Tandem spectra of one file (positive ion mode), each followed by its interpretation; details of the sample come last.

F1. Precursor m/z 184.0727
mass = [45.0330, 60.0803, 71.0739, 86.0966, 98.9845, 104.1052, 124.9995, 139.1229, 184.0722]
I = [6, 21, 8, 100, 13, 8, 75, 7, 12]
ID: Ion formula C5H15NO4P+; adduct and structure open. Estimated probability 1.00. tR 753 s.
Peak formulas, by exact mass: 45.0330 C2H5O+; 60.0803 C3H10N+; 86.0966 C5H12N+; 98.9845 H4O4P+; 124.9995 C2H6O4P+; 184.0722 C5H15NO4P+ precursor

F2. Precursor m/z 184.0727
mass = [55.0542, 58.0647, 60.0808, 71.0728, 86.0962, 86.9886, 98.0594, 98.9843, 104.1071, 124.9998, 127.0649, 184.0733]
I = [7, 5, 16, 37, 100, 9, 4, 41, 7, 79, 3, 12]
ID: Ion formula C5H15NO4P+; adduct and structure open. Estimated probability 1.00. tR 783 s.
Peak formulas, by exact mass: 55.0542 C4H7+; 58.0647 C3H8N+; 60.0808 C3H10N+; 86.0962 C5H12N+; 98.0594 C5H8NO+; 98.9843 H4O4P+; 104.1071 C5H14NO+; 124.9998 C2H6O4P+; 184.0733 C5H15NO4P+ precursor

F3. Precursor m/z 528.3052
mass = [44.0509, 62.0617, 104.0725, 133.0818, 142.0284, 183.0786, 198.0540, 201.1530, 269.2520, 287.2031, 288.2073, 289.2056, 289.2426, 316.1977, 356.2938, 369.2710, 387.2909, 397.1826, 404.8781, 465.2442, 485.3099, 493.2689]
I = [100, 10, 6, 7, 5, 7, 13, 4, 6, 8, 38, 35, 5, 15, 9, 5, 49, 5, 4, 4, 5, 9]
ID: [M+H]+ of LPE 22:5, C27H46NO7P (rule-based lipid annotation). tR 859 s.
Peak formulas, by exact mass: 183.0786 C6H16O4P+; 198.0540 C12H8NO2+; 356.2938 C24H38NO+; 387.2909 C25H39O3+; 493.2689 C27H42O6P+

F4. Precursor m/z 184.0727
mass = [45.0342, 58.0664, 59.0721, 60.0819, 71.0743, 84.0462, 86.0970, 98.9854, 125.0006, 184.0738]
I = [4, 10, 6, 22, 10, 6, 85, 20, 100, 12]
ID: Ion formula C5H15NO4P+; adduct and structure open. Estimated probability 1.00. tR 750 s.
Peak formulas, by exact mass: 45.0342 C2H5O+; 86.0970 C5H12N+; 125.0006 C2H6O4P+; 184.0738 C5H15NO4P+ precursor

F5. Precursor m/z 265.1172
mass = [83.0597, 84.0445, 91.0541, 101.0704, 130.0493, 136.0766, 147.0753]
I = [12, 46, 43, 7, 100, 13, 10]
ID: [M+H]+ of Phenylacetylglutamine (C13H16N2O4); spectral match. N=C(O)CCC(N=C(O)Cc1ccccc1)C(=O)O. tR 745 s.
Peak formulas, by exact mass: 83.0597 C4H7N2+; 84.0445 C4H6NO+; 91.0541 C7H7+ benzyl/tropylium; 101.0704 C4H9N2O+; 130.0493 C5H8NO3+ (piece *C(CCC(=N)O)C(=O)O); 136.0766 C8H10NO+ (piece *N=C(O)Cc1ccccc1)

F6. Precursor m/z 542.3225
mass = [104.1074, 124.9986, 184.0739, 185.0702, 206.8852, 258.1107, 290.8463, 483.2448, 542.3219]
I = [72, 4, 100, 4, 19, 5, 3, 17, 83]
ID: Level 3: LPC 20:5 | C28H48NO7P | [M+H]+. tR 708 s.
Peak formulas, by exact mass: 104.1074 C5H14NO+; 184.0739 C5H15NO4P+; 542.3219 C28H49NO7P+ precursor

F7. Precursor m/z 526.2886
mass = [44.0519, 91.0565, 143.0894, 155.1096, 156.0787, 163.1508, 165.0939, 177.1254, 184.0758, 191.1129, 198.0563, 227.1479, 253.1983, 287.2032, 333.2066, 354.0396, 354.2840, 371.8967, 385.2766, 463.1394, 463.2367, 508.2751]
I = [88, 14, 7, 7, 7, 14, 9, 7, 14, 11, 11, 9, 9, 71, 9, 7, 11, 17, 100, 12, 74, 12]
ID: The ion is best explained as C27H45NO7P+. tR 850 s.
Peak formulas, by exact mass: 156.0787 C4H15NO3P+; 184.0758 C12H10NO+; 198.0563 C12H8NO2+; 333.2066 C20H29O4+

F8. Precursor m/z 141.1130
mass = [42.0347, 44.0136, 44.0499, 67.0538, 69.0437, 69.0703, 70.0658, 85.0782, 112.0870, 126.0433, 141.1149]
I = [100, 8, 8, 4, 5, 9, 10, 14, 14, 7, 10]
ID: Ion C6H13N4+, likely [M+H]+ of C6H12N4; structure open. Estimated probability 0.93. tR 801 s.
Peak formulas, by exact mass: 42.0347 C2H4N+; 44.0499 C2H6N+; 69.0437 C3H5N2+; 70.0658 C4H8N+; 112.0870 C5H10N3+; 141.1149 C6H13N4+ precursor
Structure candidates for C6H12N4 [M+H]+, most likely first: Methenamine, C1N2CN3CN1CN(C2)C3 (30%); 1,3,5,7-tetrazatricyclo[5.1.1.13,5]decane, C1N2CN1CN1CN(C1)C2 (17%); not listed (53%)

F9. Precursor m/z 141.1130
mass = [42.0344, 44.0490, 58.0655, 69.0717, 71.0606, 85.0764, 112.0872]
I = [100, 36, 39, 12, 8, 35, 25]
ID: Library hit: Methenamine; C6H12N4; [M+H]+; C1N2CN3CN1CN(C2)C3. tR 701 s.
Peak formulas, by exact mass: 42.0344 C2H4N+; 44.0490 C2H6N+; 58.0655 C3H8N+; 71.0606 C3H7N2+; 85.0764 C4H9N2+; 112.0872 C5H10N3+

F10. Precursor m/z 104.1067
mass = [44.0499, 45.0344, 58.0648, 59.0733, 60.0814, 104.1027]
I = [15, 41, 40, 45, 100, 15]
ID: [M]+ of Choline (C5H14NO); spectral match. C[N+](C)(C)CCO. tR 748 s.
Peak formulas, by exact mass: 44.0499 C2H6N+; 45.0344 C2H5O+; 58.0648 C3H8N+ dimethyliminium; 60.0814 C3H10N+ protonated trimethylamine

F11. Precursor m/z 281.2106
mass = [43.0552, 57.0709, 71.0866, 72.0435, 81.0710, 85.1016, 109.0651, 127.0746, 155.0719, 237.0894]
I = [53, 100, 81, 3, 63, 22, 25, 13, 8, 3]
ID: Ion formula C17H29O3+; adduct and structure open. Estimated probability 0.99. tR 794 s.
Peak formulas, by exact mass: 43.0552 C3H7+; 57.0709 C4H9+; 71.0866 C5H11+; 85.1016 C6H13+; 109.0651 C7H9O+; 127.0746 C7H11O2+

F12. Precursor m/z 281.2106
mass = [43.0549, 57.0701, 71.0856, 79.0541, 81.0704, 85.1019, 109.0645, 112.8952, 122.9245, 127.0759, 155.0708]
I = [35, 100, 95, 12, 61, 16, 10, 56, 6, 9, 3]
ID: Ion formula C17H29O3+; adduct and structure open. Estimated probability 0.99. tR 713 s.
Peak formulas, by exact mass: 43.0549 C3H7+; 57.0701 C4H9+; 71.0856 C5H11+; 79.0541 C6H7+; 81.0704 C6H9+; 85.1019 C6H13+; 109.0645 C7H9O+; 127.0759 C7H11O2+

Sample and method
Organism: Homo sapiens
Mass spectrometer: 6545 Q-TOF LC/MS
Study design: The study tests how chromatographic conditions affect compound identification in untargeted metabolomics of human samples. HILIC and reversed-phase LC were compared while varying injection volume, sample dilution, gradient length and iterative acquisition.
Dose: 10 uL injection
Gradient duration: 120 min
Study: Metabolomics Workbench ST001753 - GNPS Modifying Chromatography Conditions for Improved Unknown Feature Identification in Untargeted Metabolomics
